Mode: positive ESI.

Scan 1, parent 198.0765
106.993 : 79, 108.043 : 137 = C6H6NO+ (loss of C3H6O3), 109.105 : 41, 124.039 : 51 = C6H6NO2+ (loss of C3H6O2), 128.024 : 45, 134.061 : 206 = C8H8NO+ (loss of CH2O2 + H2O), 140.069 : 49, 152.071 : 363 = C8H10NO2+ (loss of CH2O2), 153.076 : 47, 178.049 : 65, 180.066 : 999 = C9H10NO3+ (loss of H2O), 181.066 : 150
Result: Likely formula C9H11NO4 ([M+H]+, ion C9H12NO4+). Estimated probability 0.94. Elutes at 152 s.
Structure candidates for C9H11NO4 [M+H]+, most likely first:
2-[2-formyl-5-(hydroxymethyl)pyrrol-1-yl]propanoic acid, CC(C(=O)O)n1c(C=O)ccc1CO (in silico) 7%
alapyridaine, CC(C(=O)[O-])[n+]1cc(O)ccc1CO 4%
something else 89%

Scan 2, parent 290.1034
131.049 : 43 = C9H7O+ (loss of C6H9NO4), 181.065 : 185 = C13H9O+ (loss of C2H7NO4), 183.069 : 68, 196.076 : 78 = C13H10NO+ (loss of C2H6O4), 198.092 : 478 = C13H12NO+ (loss of C2H4O4), 226.088 : 366 = C14H12NO2+ (loss of CH2O2 + H2O), 244.098 : 999 = C14H14NO3+ (loss of CH2O2), 245.104 : 152, 272.094 : 76 = C15H14NO4+ (loss of H2O)
Result: Likely formula C15H15NO5 ([M+H]+, ion C15H16NO5+). Estimated probability 0.85. Elutes at 222 s.

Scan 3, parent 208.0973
120.081 : 785 = C8H10N+ phenylalanine immonium, 121.084 : 66, 162.092 : 600 = C10H12NO+ (loss of CH2O2), 163.098 : 61, 166.087 : 999 = C9H12NO2+ (loss of C2H2O), 167.091 : 60, 190.089 : 93, 208.099 : 430 = C11H14NO3+ (precursor)
Result: [M+H]+ of N-acetylphenylalanine (C11H13NO3); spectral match. CC(=O)NC(Cc1ccccc1)C(=O)O Regioisomers cannot be ruled out by MS2. Class: Carboxylic acids and derivatives. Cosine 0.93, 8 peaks. Elutes at 230 s.

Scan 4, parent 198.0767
106.065 : 56 = C7H8N+ (loss of C2H4O4), 108.044 : 210 = C6H6NO+ (loss of C3H6O3), 134.060 : 110 = C8H8NO+ (loss of CH2O2 + H2O), 152.072 : 304 = C8H10NO2+ (loss of CH2O2), 180.066 : 999 = C9H10NO3+ (loss of H2O), 181.070 : 112
Result: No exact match. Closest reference: DIBOA, O=C1C(O)Oc2ccccc2N1O ([M+H]+ 182.0448), shifted by +16.0313 (+CH4). Ion C9H12NO4+, neutral C9H11NO4. The formula is firmer than the structure. Elutes at 165 s.

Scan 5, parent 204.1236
86.096 : 235 = C5H12N+ (loss of C4H6O4), 132.102 : 123 = C6H14NO2+ (loss of C3H4O2), 158.118 : 999 = C8H16NO2+ (loss of CH2O2), 159.123 : 41, 186.112 : 162 = C9H16NO3+ (loss of H2O), 204.124 : 614 = C9H18NO4+ (precursor)
Result: Composition C9H18NO4+; not identified further. Likely class: Carboxylic acids and derivatives. Estimated probability 0.92. Elutes at 228 s.

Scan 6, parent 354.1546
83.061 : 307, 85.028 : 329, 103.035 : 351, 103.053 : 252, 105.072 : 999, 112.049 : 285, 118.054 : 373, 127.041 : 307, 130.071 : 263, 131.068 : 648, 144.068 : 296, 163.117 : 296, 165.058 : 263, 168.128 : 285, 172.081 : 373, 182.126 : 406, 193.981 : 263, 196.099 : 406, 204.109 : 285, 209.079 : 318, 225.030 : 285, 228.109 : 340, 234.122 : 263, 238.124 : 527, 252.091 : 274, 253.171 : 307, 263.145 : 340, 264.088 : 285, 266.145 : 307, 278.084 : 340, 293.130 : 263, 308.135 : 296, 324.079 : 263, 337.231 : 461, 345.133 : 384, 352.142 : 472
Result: Unknown. Elutes at 228 s.

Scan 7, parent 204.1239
86.096 : 356 = C5H12N+ (loss of C4H6O4), 132.102 : 61 = C6H14NO2+ (loss of C3H4O2), 158.093 : 47, 158.118 : 999 = C8H16NO2+ (loss of CH2O2), 159.120 : 77, 204.122 : 165 = C9H18NO4+ (precursor)
Result: Composition C9H18NO4+; not identified further. Likely class: Carboxylic acids and derivatives. Estimated probability 0.92. Elutes at 226 s.

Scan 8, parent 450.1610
112.049 : 54, 127.039 : 109 = C6H7O3+, 153.057 : 47, 165.058 : 111 = C12H7N+•, 167.068 : 41, 169.050 : 46 = C8H9O4+, 181.042 : 41, 183.071 : 48, 193.053 : 51, 205.051 : 43 = C11H9O4+, 207.062 : 75, 211.057 : 58, 225.076 : 141 = C11H13O5+, 235.061 : 83 = C12H11O5+, 241.068 : 41, 244.088 : 74, 253.073 : 159 = C12H13O6+ (loss of C6H15NO6), 271.081 : 999 = C12H15O7+ (loss of C6H13NO5), 272.085 : 211, 290.059 : 50, 293.065 : 71
Result: Likely formula C18H24O12 ([M+NH4]+, ion C18H28NO12+). Estimated probability 0.94. Elutes at 151 s.

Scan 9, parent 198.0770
101.038 : 85 = C8H5+ (loss of CH7NO4), 106.064 : 85 = C7H8N+ (loss of C2H4O4), 108.045 : 255 = C6H6NO+ (loss of C3H6O3), 124.041 : 69 = C6H6NO2+ (loss of C3H6O2), 133.960 : 67, 134.060 : 197 = C8H8NO+ (loss of CH2O2 + H2O), 136.079 : 60, 138.059 : 52, 140.072 : 85 = C7H10NO2+ (loss of C2H2O2), 150.055 : 54 = C8H8NO2+ (loss of CH4O2), 152.071 : 840 = C8H10NO2+ (loss of CH2O2), 180.066 : 999 = C9H10NO3+ (loss of H2O), 180.110 : 45, 181.003 : 60
Result: Likely formula C9H11NO4 ([M+H]+, ion C9H12NO4+). Estimated probability 0.93. Elutes at 155 s.
Structure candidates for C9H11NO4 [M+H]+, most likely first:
2-[2-formyl-5-(hydroxymethyl)pyrrol-1-yl]propanoic acid, CC(C(=O)O)n1c(C=O)ccc1CO (in silico) 7%
alapyridaine, CC(C(=O)[O-])[n+]1cc(O)ccc1CO 4%
something else 89%

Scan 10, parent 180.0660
108.043 : 441 = C6H6NO+ (loss of C3H4O2), 109.042 : 42, 124.039 : 65 = C6H6NO2+ (loss of C3H4O), 134.061 : 247 = C8H8NO+ (loss of CH2O2), 135.062 : 55, 152.036 : 56, 152.071 : 999 = C8H10NO2+ (loss of CO), 153.073 : 62, 180.065 : 788 = C9H10NO3+ (precursor)
Result: Composition C9H10NO3+; not identified further. Estimated probability 1.00. Elutes at 153 s.
Structure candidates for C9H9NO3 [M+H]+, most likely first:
CC1C(=O)OCc2ccc(C=O)n21 10%
something else 90%

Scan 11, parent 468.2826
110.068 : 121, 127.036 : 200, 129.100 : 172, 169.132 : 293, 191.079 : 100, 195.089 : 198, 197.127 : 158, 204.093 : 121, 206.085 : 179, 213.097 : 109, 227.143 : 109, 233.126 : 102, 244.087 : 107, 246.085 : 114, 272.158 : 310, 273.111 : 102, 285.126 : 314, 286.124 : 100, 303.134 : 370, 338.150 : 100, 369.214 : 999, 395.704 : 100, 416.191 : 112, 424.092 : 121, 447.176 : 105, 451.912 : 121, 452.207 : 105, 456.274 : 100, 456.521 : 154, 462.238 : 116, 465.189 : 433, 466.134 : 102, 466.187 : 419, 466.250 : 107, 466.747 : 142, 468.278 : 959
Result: Unassigned. Elutes at 202 s.

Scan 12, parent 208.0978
79.054 : 35 = C6H7+ (loss of C5H7NO3), 106.064 : 64 = C7H8N+ (loss of C4H6O3), 108.045 : 207, 134.060 : 547 = C8H8NO+ (loss of C3H6O2), 135.064 : 61, 136.077 : 66 = C8H10NO+ (loss of C3H4O2), 152.072 : 162 = C8H10NO2+ (loss of C3H4O), 180.070 : 85, 180.103 : 486 = C10H14NO2+ (loss of CO), 181.107 : 55, 208.098 : 999 = C11H14NO3+ (precursor)
Result: Level 3: related to the [M+H-H2O]+ ion of 3-[5-acetyl-4-(carboxymethyl)-1H-pyrrol-3-yl]propanoic acid, CC(=O)c1[nH]cc(CCC(=O)O)c1CC(=O)O, with +H2 -O (-13.9793 Da). Ion formula C11H14NO3+. Treat the relationship as a lead only. Elutes at 245 s.

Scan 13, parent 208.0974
106.065 : 93 = C7H8N+ (loss of C4H6O3), 108.044 : 167, 134.060 : 624 = C8H8NO+ (loss of C3H6O2), 136.075 : 85 = C8H10NO+ (loss of C3H4O2), 152.071 : 150 = C8H10NO2+ (loss of C3H4O), 180.066 : 135 = C9H10NO3+ (loss of C2H4), 180.103 : 484 = C10H14NO2+ (loss of CO), 208.097 : 999 = C11H14NO3+ (precursor)
Result: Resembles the [M+H-H2O]+ spectrum of 3-[5-acetyl-4-(carboxymethyl)-1H-pyrrol-3-yl]propanoic acid (CC(=O)c1[nH]cc(CCC(=O)O)c1CC(=O)O, m/z 222.0761); the precursor differs by +H2 -O. That gives C11H14NO3+. The link is tentative. Elutes at 244 s.

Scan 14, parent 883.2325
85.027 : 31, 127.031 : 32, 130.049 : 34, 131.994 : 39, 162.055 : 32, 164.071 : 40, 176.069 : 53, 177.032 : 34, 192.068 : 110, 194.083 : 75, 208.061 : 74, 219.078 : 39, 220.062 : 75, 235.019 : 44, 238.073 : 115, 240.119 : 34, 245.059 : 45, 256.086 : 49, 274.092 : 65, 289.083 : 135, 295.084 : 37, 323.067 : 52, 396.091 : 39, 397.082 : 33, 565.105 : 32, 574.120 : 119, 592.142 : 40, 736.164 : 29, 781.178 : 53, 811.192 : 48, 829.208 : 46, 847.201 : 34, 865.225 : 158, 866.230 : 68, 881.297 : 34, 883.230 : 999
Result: No annotation. Elutes at 188 s.

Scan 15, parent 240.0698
110.060 : 19 = C6H8NO+ (loss of C5H6O2S), 117.057 : 18, 118.062 : 25, 120.081 : 70 = C8H10N+ (loss of C3H4O3S), 131.016 : 98 = C5H7O2S+ (loss of C6H7NO), 134.096 : 25 = C9H12N+ (loss of C2H2O3S), 146.062 : 22, 164.071 : 446 = C9H10NO2+ (loss of C2H4OS), 165.050 : 18, 166.071 : 34, 192.066 : 85 = C10H10NO3+ (loss of CH4S), 212.075 : 186 = C10H14NO2S+ (loss of CO), 213.078 : 28, 240.070 : 999 = C11H14NO3S+ (precursor)
Result: Best ion formula, uncertain: C11H14NO3S+. Estimated probability 0.58. Elutes at 246 s.

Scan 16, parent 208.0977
113.064 : 44, 120.081 : 999 = C8H10N+ (loss of C3H4O3), 121.083 : 129, 125.987 : 51, 147.105 : 75, 152.070 : 41, 162.006 : 85, 162.038 : 68, 162.091 : 579 = C10H12NO+ (loss of CH2O2), 164.070 : 53, 166.064 : 97, 166.087 : 739 = C9H12NO2+ (loss of C2H2O), 169.050 : 46, 176.977 : 78, 190.087 : 56 = C11H12NO2+ (loss of H2O), 192.977 : 61, 208.096 : 771 = C11H14NO3+ (precursor)
Result: Formula C11H13NO3, ion [M+H]+. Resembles N-acetylphenylalanine (CC(=O)NC(Cc1ccccc1)C(=O)O) but not peak for peak; possibly an isomer. Belongs to Carboxylic acids and derivatives. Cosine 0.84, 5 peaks. Elutes at 231 s.

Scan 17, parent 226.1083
106.066 : 54 = C7H8N+ (loss of C4H8O4), 108.044 : 65 = C6H6NO+ (loss of C5H10O3), 134.061 : 298 = C8H8NO+ (loss of C3H8O3), 152.072 : 168, 180.064 : 57, 180.103 : 258 = C10H14NO2+ (loss of CH2O2), 208.098 : 999 = C11H14NO3+ (loss of H2O), 209.100 : 88
Result: Likely formula C11H15NO4 ([M+H]+, ion C11H16NO4+). Estimated probability 0.98. Elutes at 244 s.
Structure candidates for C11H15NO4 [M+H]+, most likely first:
CCOC(=O)C(C)n1c(C=O)ccc1CO (in silico) 15%
something else 85%

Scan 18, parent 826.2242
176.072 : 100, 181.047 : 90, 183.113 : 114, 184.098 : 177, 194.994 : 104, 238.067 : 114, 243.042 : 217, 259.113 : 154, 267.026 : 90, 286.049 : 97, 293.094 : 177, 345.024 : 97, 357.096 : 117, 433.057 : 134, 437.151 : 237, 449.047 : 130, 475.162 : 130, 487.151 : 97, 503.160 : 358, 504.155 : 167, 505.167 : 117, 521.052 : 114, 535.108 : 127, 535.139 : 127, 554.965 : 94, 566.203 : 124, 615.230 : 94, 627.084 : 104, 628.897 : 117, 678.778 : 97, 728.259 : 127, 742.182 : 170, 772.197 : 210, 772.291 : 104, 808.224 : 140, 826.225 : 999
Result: No annotation. Elutes at 163 s.

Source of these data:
Species: Mus musculus
MS platform: maXis
Treatment: saline, Streptococcus
Material: liver
Project: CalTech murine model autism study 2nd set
